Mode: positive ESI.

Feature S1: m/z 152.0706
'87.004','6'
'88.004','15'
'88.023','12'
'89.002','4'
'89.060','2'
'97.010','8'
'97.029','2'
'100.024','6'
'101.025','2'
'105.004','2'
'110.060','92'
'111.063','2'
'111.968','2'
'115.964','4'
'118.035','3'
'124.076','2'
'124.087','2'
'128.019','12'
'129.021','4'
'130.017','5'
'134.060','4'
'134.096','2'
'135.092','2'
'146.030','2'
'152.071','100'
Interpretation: Likely formula C8H9NO2 ([M+H]+, ion C8H10NO2+). Estimated probability 0.95. Eluted at 7.8 min.
Candidates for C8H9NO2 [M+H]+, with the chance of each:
Acetaminophen, CC(=O)Nc1ccc(O)cc1 26%
3-Acetamidophenol, CC(=O)Nc1cccc(O)c1 7%
N-(oxepin-2-yl)acetamide, CC(=O)NC1=CC=CC=CO1 4%
other 63%
Peak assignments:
m/z 110.060 C6H8NO+ loss of C2H2O
m/z 134.060 C8H8NO+ loss of H2O
m/z 152.071 C8H10NO2+ (precursor)

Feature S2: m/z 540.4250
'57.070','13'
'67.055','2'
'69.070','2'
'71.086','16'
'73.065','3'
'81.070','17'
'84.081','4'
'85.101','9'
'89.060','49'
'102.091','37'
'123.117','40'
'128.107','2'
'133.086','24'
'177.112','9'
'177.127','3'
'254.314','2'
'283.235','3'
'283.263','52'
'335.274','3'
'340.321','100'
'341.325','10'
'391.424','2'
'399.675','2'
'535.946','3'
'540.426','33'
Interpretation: Likely formula C31H57NO6 ([M+H]+, ion C31H58NO6+). Class: Fatty Acyls. Estimated probability 0.91. Eluted at 7.7 min.
Candidates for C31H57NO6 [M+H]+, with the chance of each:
CCCCCCCCCCCCCCCC(=O)OCCN1C(C)(C)CC(OC(=O)CCC(=O)O)CC1(C)C (in silico) 23%
other 77%
Peak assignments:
m/z 57.070 C4H9+
m/z 71.086 C5H11+
m/z 81.070 C6H9+
m/z 85.101 C6H13+
m/z 102.091 C5H12NO+
m/z 123.117 C9H15+
m/z 283.263 C18H35O2+
m/z 340.321 C21H42NO2+
m/z 540.426 C31H58NO6+ (precursor)

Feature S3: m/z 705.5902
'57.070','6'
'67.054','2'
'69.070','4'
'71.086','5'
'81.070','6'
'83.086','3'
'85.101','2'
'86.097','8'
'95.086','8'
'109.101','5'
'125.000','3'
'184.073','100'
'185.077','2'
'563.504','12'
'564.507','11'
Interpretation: Fragments are those of a sphingomyelin. Mass fits SM 34:0;O2, C39H81N2O6P, as [M+H]+. Eluted at 8.5 min.
Peak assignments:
m/z 57.070 C4H9+
m/z 69.070 C5H9+
m/z 71.086 C5H11+
m/z 81.070 C6H9+
m/z 86.097 C5H12N+
m/z 95.086 C7H11+
m/z 109.101 C8H13+
m/z 184.073 C5H15NO4P+

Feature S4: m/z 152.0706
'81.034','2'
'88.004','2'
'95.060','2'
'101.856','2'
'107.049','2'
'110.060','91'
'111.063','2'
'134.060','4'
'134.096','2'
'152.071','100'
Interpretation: Composition C8H10NO2+; not identified further. Estimated probability 1.00. Eluted at 8.8 min.
Peak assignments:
m/z 110.060 C6H8NO+ loss of C2H2O
m/z 134.060 C8H8NO+ loss of H2O
m/z 152.071 C8H10NO2+ (precursor)

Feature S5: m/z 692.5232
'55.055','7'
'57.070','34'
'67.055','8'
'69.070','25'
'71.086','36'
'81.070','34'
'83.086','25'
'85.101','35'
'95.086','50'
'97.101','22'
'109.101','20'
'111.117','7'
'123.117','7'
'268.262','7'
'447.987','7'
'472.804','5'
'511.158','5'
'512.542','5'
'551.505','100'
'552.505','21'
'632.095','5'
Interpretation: Fragments are those of a phosphatidylethanolamine. Mass fits PE 32:0, C37H74NO8P, as [M+H]+. Eluted at 8.6 min.
Peak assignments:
m/z 55.055 C4H7+
m/z 57.070 C4H9+
m/z 67.055 C5H7+
m/z 69.070 C5H9+
m/z 71.086 C5H11+
m/z 81.070 C6H9+
m/z 83.086 C6H11+
m/z 85.101 C6H13+
m/z 95.086 C7H11+
m/z 97.101 C7H13+
m/z 109.101 C8H13+
m/z 111.117 C8H15+
m/z 123.117 C9H15+
m/z 551.505 C35H67O4+

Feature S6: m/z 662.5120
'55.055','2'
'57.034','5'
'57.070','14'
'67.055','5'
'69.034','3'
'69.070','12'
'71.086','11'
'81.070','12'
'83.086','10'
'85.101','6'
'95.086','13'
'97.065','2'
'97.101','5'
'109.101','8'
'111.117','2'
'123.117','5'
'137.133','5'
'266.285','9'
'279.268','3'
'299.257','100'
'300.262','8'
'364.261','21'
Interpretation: Likely formula C36H72NO7P ([M+H]+, ion C36H73NO7P+). Estimated probability 0.97. Eluted at 7.7 min.
Peak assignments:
m/z 57.034 C3H5O+
m/z 57.070 C4H9+
m/z 67.055 C5H7+
m/z 69.070 C5H9+
m/z 71.086 C5H11+
m/z 81.070 C6H9+
m/z 83.086 C6H11+
m/z 85.101 C6H13+
m/z 95.086 C7H11+
m/z 97.101 C7H13+
m/z 109.101 C8H13+
m/z 123.117 C9H15+
m/z 137.133 C10H17+
m/z 266.285 C18H36N+
m/z 299.257 C18H35O3+
m/z 364.261 C18H39NO4P+

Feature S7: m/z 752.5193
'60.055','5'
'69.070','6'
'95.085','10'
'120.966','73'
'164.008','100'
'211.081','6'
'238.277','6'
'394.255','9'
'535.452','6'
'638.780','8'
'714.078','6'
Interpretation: Likely formula C40H76NO8P ([M+Na]+, ion C40H76NNaO8P+). Estimated probability 0.97. Eluted at 8.3 min.
Peak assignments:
m/z 69.070 C5H9+
m/z 95.085 C7H11+
m/z 164.008 C2H8NNaO4P+
m/z 535.452 C37H59O2+

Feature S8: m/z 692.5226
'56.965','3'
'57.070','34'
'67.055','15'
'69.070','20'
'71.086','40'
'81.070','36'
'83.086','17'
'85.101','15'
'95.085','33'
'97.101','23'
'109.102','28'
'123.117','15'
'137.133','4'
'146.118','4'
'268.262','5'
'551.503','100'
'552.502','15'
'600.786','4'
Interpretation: Lipid: PE 32:0 (C37H74NO8P, [M+H]+). Eluted at 8.1 min.
Peak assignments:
m/z 57.070 C4H9+
m/z 67.055 C5H7+
m/z 69.070 C5H9+
m/z 71.086 C5H11+
m/z 81.070 C6H9+
m/z 83.086 C6H11+
m/z 85.101 C6H13+
m/z 95.085 C7H11+
m/z 97.101 C7H13+
m/z 109.102 C8H13+
m/z 123.117 C9H15+
m/z 551.503 C35H67O4+

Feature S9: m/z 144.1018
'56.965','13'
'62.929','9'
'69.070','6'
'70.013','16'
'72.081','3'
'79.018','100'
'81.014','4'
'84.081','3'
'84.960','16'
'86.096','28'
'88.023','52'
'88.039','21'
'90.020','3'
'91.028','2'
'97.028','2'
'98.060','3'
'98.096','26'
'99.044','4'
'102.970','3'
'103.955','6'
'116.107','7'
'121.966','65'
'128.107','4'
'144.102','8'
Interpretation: Composition C7H14NO2+; not identified further. Estimated probability 0.95. Eluted at 7.3 min.
Peak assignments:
m/z 69.070 C5H9+ loss of C2H5NO2
m/z 79.018 C5H3O+ loss of C2H11NO
m/z 86.096 C5H12N+ loss of C2H2O2
m/z 88.039 C3H6NO2+ loss of C4H8
m/z 98.096 C6H12N+ loss of CH2O2
m/z 116.107 C6H14NO+ loss of CO
m/z 144.102 C7H14NO2+ (precursor)

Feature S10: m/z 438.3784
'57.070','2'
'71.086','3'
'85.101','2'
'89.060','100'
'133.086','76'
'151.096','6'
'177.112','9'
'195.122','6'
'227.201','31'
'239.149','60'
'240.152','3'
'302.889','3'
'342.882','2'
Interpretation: Likely formula C23H48O6 ([M+NH4]+, ion C23H52NO6+). Estimated probability 0.93. Eluted at 7.2 min.
Candidates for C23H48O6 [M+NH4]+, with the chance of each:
2-[2-[2-[2-(2-tridecoxyethoxy)ethoxy]ethoxy]ethoxy]ethanol, CCCCCCCCCCCCCOCCOCCOCCOCCOCCO 30%
other 70%
Peak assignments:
m/z 151.096 C6H15O4+
m/z 195.122 C8H19O5+
m/z 227.201 C14H27O2+
m/z 239.149 C10H23O6+

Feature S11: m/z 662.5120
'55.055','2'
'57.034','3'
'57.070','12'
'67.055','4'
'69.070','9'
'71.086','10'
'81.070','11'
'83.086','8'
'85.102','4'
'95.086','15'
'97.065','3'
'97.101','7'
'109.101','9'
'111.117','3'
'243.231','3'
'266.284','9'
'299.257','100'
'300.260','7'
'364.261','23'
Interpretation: Likely formula C36H72NO7P ([M+H]+, ion C36H73NO7P+). Estimated probability 0.98. Eluted at 8.2 min.
Peak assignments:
m/z 57.070 C4H9+
m/z 67.055 C5H7+
m/z 69.070 C5H9+
m/z 71.086 C5H11+
m/z 81.070 C6H9+
m/z 83.086 C6H11+
m/z 95.086 C7H11+
m/z 97.101 C7H13+
m/z 109.101 C8H13+
m/z 266.284 C18H36N+
m/z 299.257 C18H35O3+
m/z 364.261 C18H39NO4P+

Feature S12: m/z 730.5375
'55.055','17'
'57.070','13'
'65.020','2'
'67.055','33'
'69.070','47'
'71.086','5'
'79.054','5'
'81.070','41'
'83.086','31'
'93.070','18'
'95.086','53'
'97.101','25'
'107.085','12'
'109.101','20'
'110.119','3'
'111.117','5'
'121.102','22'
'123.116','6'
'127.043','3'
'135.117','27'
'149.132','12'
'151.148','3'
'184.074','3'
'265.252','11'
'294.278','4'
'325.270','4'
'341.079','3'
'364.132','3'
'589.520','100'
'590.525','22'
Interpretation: Level 3: PE 35:2 | C40H76NO8P | [M+H]+. Eluted at 8.1 min.
Peak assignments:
m/z 55.055 C4H7+
m/z 57.070 C4H9+
m/z 67.055 C5H7+
m/z 69.070 C5H9+
m/z 71.086 C5H11+
m/z 79.054 C6H7+
m/z 81.070 C6H9+
m/z 83.086 C6H11+
m/z 93.070 C7H9+
m/z 95.086 C7H11+
m/z 97.101 C7H13+
m/z 107.085 C8H11+
m/z 109.101 C8H13+
m/z 111.117 C8H15+
m/z 121.102 C9H13+
m/z 123.116 C9H15+
m/z 135.117 C10H15+
m/z 149.132 C11H17+
m/z 265.252 C18H33O+
m/z 294.278 C19H36NO+
m/z 589.520 C38H69O4+

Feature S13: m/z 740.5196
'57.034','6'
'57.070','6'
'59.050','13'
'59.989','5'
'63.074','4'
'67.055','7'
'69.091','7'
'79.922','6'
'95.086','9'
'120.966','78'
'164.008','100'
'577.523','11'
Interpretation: Likely formula C39H76NO8P ([M+Na]+, ion C39H76NNaO8P+). Class: Glycerophospholipids. Estimated probability 0.91. Eluted at 9.0 min.
Peak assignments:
m/z 57.034 C3H5O+
m/z 57.070 C4H9+
m/z 59.050 C3H7O+
m/z 67.055 C5H7+
m/z 95.086 C7H11+
m/z 164.008 C2H8NNaO4P+

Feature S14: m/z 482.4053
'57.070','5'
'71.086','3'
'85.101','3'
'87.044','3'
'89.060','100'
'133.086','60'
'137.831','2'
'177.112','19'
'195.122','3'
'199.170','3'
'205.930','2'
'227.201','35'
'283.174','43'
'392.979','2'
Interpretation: Likely formula C25H52O7 ([M+NH4]+, ion C25H56NO7+). Estimated probability 0.93. Eluted at 7.2 min.
Candidates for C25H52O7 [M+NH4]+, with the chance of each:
CCCCCCCCCCCCCOCCOCCOCCOCCOCCOCCO 30%
CC(C)CCCCCCCCCCOCCOCCOCCOCCOCCOCCO 9%
other 61%
Peak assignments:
m/z 57.070 C4H9+
m/z 227.201 C14H27O2+

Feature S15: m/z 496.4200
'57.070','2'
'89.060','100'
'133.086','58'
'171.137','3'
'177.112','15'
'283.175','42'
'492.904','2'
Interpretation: Likely formula C26H54O7 ([M+NH4]+, ion C26H58NO7+). Estimated probability 0.92. Eluted at 7.6 min.
Candidates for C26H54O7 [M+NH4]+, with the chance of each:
3,6,9,12,15,18-Hexaoxadotriacontan-1-ol, CCCCCCCCCCCCCCOCCOCCOCCOCCOCCOCCO 30%
CCCCCCCCCCCCC(C)OCCOCCOCCOCCOCCOCCO (in silico) 7%
other 63%
Peak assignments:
m/z 283.175 C12H27O7+

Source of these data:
Acquired on: Q Exactive
Study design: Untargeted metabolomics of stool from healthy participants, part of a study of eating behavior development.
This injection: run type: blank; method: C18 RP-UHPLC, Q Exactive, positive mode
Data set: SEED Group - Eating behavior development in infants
